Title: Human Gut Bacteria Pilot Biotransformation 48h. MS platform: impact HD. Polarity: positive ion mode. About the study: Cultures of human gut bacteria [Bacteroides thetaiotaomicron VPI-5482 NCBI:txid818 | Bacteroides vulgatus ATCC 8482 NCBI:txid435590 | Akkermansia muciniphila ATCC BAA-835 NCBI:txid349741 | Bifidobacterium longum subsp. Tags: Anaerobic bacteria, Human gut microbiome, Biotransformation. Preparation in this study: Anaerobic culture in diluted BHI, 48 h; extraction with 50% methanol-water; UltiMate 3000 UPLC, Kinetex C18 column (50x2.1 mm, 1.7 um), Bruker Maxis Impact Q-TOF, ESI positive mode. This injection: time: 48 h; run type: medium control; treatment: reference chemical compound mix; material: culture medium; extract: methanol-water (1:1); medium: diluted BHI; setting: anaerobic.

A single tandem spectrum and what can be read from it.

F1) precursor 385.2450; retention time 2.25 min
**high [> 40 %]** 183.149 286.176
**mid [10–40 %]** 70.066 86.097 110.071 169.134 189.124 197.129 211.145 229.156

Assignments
F1 (385.2450): Peaks explained: 286.176 C13H24N3O4+, 183.149 C10H19N2O+. Likely formula C18H32N4O5 ([M+H]+, ion C18H33N4O5+). Class: Polypeptides.
